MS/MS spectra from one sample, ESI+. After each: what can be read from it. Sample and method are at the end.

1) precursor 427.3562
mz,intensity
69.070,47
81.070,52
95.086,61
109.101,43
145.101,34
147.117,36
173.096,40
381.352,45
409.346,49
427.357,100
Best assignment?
Assigned ions: 95.086 C7H11+, 81.070 C6H9+. The ion is C29H47O2+. (p = 1.00). It comes off at 6.1 min.

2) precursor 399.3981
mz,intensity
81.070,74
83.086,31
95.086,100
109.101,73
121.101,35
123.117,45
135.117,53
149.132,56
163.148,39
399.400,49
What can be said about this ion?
The ion is C29H51+. Likely class: Steroids and steroid derivatives. (p = 0.92). It comes off at 6.1 min.

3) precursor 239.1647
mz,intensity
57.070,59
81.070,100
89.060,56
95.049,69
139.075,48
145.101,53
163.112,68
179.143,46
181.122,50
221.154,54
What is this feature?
Fragment formulas: 221.154 C14H21O2+, 163.112 C11H15O+, 145.101 C11H13+, 95.049 C6H7O+, 81.070 C6H9+, 57.070 C4H9+. The ion is C14H23O3+. (p = 0.91). It comes off at 6.1 min.

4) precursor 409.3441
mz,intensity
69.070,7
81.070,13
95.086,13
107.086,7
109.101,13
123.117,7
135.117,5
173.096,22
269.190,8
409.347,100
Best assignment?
The ion is C29H45O+. Likely class: Steroids and steroid derivatives. (p = 0.95). It comes off at 6.1 min.

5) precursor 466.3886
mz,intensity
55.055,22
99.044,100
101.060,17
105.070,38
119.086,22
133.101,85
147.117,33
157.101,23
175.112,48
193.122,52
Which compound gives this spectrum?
Ion C28H52NO4+, likely [M+NH4]+ of C28H48O4; structure open. (p = 0.96). It comes off at 6.2 min.

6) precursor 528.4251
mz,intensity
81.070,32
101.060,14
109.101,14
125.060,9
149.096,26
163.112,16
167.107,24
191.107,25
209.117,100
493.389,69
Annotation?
Fragments: 493.389 C30H53O5+, 209.117 C12H17O3+, 81.070 C6H9+. Ion C30H58NO6+, likely [M+NH4]+ of C30H54O6; structure open. (p = 0.95). It comes off at 6.2 min.

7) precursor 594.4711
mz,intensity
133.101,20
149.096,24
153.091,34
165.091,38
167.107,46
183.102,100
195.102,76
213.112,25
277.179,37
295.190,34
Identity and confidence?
Ion C35H64NO6+, likely [M+NH4]+ of C35H60O6; structure open. (p = 0.94). It comes off at 6.2 min.

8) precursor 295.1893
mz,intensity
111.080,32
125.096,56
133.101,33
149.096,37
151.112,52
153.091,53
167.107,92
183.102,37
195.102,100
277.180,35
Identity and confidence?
The ion is C17H27O4+. (p = 0.99). It comes off at 6.2 min.

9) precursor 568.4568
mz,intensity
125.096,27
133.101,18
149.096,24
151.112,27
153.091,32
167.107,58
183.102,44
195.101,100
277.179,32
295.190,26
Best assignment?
Ion C33H62NO6+, likely [M+NH4]+ of C33H58O6; structure open. (p = 0.98). It comes off at 6.2 min.

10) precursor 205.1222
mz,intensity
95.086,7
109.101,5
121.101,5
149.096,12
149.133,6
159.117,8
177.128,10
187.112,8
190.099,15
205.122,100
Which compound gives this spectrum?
The ion is C13H17O2+. (p = 1.00). It comes off at 6.2 min.

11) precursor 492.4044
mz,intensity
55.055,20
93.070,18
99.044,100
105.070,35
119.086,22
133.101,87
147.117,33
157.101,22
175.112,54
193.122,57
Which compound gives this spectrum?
Ion C30H54NO4+, likely [M+NH4]+ of C30H50O4; structure open. (p = 0.90). It comes off at 6.2 min.

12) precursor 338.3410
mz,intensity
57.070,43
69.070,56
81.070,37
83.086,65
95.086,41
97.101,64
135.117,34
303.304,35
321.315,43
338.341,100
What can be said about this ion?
The ion is C22H44NO+. Likely class: Fatty Acyls. (p = 1.00). It comes off at 6.2 min.

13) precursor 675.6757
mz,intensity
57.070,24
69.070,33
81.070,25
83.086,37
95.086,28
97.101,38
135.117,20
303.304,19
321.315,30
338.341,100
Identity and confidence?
The ion is C44H87N2O2+. Likely class: Fatty Acyls. (p = 0.99). It comes off at 6.2 min.

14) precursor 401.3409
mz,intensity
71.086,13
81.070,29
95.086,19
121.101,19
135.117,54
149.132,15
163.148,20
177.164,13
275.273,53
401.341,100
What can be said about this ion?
Peaks explained: 275.273 C20H35+, 163.148 C12H19+, 149.132 C11H17+, 95.086 C7H11+, 81.070 C6H9+, 71.086 C5H11+. The ion is C27H45O2+. (p = 1.00). It comes off at 6.2 min.

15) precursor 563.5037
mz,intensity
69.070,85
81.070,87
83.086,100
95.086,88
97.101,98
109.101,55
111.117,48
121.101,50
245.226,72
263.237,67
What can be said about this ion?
Main product ions: 97.101 C7H13+, 95.086 C7H11+, 83.086 C6H11+. The ion is C36H67O4+. (p = 0.97). It comes off at 6.2 min.

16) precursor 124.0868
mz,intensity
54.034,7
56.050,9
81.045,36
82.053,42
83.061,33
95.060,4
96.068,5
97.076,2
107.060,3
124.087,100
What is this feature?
The ion is C6H10N3+. (p = 1.00). It comes off at 6.3 min.

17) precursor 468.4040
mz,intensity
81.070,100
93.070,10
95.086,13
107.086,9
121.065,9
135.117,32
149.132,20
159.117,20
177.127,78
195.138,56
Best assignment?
Main product ions: 195.138 C12H19O2+, 177.127 C12H17O+, 149.132 C11H17+, 81.070 C6H9+. Ion C28H54NO4+, likely [M+NH4]+ of C28H50O4; structure open. (p = 0.93). It comes off at 6.3 min.

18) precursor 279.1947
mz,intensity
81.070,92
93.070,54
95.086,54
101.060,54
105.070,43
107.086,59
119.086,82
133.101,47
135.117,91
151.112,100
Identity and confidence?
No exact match. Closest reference: FA 18:2;O3 ([M+H-2H2O]+ 293.2111), shifted by -14.0157 (-CH2). 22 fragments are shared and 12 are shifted. That gives C17H27O3+. Treat the relationship as a lead only. It comes off at 6.3 min.

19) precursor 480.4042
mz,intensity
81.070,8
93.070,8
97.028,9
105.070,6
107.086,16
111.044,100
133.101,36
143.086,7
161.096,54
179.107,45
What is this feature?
Ion C29H54NO4+, likely [M+NH4]+ of C29H50O4; structure open. (p = 0.98). It comes off at 6.4 min.

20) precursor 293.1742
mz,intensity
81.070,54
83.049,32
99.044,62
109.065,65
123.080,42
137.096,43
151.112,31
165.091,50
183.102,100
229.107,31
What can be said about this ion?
Main product ions: 183.102 C10H15O3+, 109.065 C7H9O+, 99.044 C5H7O2+, 81.070 C6H9+. The ion is C17H25O4+. (p = 0.98). It comes off at 6.4 min.

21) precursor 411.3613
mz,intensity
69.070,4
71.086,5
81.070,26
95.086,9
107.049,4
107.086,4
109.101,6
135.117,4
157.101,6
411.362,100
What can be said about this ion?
The ion is C29H47O+. Likely class: Steroids and steroid derivatives. (p = 1.00). It comes off at 6.4 min.

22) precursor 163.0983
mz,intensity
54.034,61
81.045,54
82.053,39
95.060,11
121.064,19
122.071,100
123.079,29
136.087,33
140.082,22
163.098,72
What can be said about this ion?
The ion is C8H11N4+. (p = 1.00). It comes off at 6.4 min.

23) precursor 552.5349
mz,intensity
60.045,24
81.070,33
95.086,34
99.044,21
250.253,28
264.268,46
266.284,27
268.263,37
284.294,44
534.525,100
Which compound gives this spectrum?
ceramide; Cer 35:1;O2; C35H69NO3; [M+H]+. It comes off at 6.4 min.

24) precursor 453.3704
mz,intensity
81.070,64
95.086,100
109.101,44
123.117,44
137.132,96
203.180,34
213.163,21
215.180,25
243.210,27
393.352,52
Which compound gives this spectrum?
Assigned ions: 393.352 C29H45+, 137.132 C10H17+, 123.117 C9H15+, 109.101 C8H13+, 95.086 C7H11+, 81.070 C6H9+. The ion is C31H49O2+. (p = 1.00). It comes off at 6.4 min.

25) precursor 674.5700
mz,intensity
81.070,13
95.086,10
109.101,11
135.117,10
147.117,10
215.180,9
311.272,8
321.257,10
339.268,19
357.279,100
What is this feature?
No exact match. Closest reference: *OC1CCC2(C)C(CCC3C2CC(=O)C2(C)C(C(C)CCC(=O)O)CCC32)C1 with * = one 18:1 acyl chain ([M+NH4]+ 672.5562), shifted by +2.0157 (+H2). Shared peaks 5, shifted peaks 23. Likely C42H72O5, observed as [M+NH4]+. The link is tentative. It comes off at 6.5 min.

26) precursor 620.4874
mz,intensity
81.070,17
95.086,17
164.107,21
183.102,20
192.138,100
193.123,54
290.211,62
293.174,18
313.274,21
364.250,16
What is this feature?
Main product ions: 313.274 C19H37O3+, 290.211 C18H28NO2+, 193.123 C12H17O2+, 192.138 C12H18NO+. Best ion formula, uncertain: C37H66NO6+. (p = 0.82). It comes off at 6.5 min.

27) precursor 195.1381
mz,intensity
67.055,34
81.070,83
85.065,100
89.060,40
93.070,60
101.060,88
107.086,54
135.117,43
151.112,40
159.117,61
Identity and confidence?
The ion is C12H19O2+. (p = 1.00). It comes off at 6.5 min.

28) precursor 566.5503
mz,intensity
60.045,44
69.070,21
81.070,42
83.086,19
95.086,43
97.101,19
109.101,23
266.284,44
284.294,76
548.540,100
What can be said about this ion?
Ion C36H72NO3+, likely [M+H]+ of C36H71NO3; structure open. Likely class: Sphingolipids. (p = 0.95). It comes off at 6.5 min.

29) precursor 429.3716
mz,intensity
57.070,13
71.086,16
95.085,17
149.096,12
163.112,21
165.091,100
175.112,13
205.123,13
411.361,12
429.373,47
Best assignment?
Assigned ions: 165.091 C10H13O2+, 163.112 C11H15O+, 95.085 C7H11+, 71.086 C5H11+. The ion is C29H49O2+. Likely class: Prenol lipids. (p = 0.99). It comes off at 6.5 min.

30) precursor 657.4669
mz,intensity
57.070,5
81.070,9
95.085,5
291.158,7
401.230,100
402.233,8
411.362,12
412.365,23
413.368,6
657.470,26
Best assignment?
Ion C38H66NaO7+, likely [M+Na]+ of C38H66O7; structure open. (p = 0.92). It comes off at 6.5 min.

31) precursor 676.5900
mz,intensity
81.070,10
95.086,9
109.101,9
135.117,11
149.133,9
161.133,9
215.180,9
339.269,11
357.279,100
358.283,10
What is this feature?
Assigned ions: 357.279 C24H37O2+, 339.269 C24H35O+, 81.070 C6H9+. Ion C42H78NO5+, likely [M+NH4]+ of C42H74O5; structure open. Likely class: Steroids and steroid derivatives. (p = 0.95). It comes off at 6.6 min.
Structure candidates for C42H74O5 [M+NH4]+, most likely first: CCCCCCCCCCCCCCCCCC(=O)OC1CCC2(C)C(C1)CC(O)C1C2CCC2(C)C(C(C)CCC(=O)O)CCC12 (in silico) 0.07; CCCCCCCCCCCCCCCCCC(=O)OC1CCC2(C)C(CCC3C2CC(O)C2(C)C(C(C)CCC(=O)O)CCC32)C1 0.04; CCCCCCCCCCCCCCCC(=O)OC1CCC2(C)C(CCC3C2CC(O)C2(C)C(C(C)CCC(=O)OCC)CCC32)C1 (in silico) 0.03; something else 0.86

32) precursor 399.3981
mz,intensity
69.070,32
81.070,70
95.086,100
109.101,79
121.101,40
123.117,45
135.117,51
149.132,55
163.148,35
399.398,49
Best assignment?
The ion is C29H51+. Likely class: Steroids and steroid derivatives. (p = 0.92). It comes off at 6.6 min.

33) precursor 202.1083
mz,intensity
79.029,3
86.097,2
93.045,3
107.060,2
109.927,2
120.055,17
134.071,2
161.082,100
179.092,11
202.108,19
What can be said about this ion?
Fragments: 161.082 C8H9N4+, 120.055 C6H6N3+. The ion is C10H12N5+. (p = 1.00). It comes off at 6.7 min.

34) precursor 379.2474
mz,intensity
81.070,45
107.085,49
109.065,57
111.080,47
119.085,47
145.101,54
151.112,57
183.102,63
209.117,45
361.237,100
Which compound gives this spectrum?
The ion is best explained as C22H35O5+. It comes off at 6.7 min.

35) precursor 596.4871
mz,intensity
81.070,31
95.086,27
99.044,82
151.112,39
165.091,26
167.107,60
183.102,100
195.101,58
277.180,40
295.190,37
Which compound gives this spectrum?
Ion C35H66NO6+, likely [M+NH4]+ of C35H62O6; structure open. (p = 0.91). It comes off at 6.7 min.

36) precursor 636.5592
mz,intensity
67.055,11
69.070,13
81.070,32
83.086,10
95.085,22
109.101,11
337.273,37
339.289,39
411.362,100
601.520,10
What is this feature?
Fragments: 339.289 C21H39O3+, 337.273 C21H37O3+, 109.101 C8H13+, 95.085 C7H11+, 81.070 C6H9+, 69.070 C5H9+. [M+NH4]+ of DG 18:1_18:2, C39H70O5 (rule-based lipid annotation). It comes off at 6.8 min.

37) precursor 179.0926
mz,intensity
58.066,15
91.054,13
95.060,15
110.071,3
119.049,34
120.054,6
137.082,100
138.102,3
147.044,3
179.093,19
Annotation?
Peaks explained: 137.082 C6H9N4+, 95.060 C5H7N2+, 58.066 C3H8N+. The ion is C8H11N4O+. (p = 0.99). It comes off at 6.8 min.

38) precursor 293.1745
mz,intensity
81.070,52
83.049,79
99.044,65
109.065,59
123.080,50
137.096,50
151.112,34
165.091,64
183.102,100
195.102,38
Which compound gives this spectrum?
The ion is C17H25O4+. (p = 0.98). It comes off at 6.8 min.

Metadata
Source: Homo sapiens
MS platform: Q Exactive
Extract: ethanol-water (9:1)
Material: feces
Method: C18 positive ESI, Q Exactive
Clinical group: healthy
Project: Amerindians UrbanizationGradient
Keywords: feces, urine, skin, urban
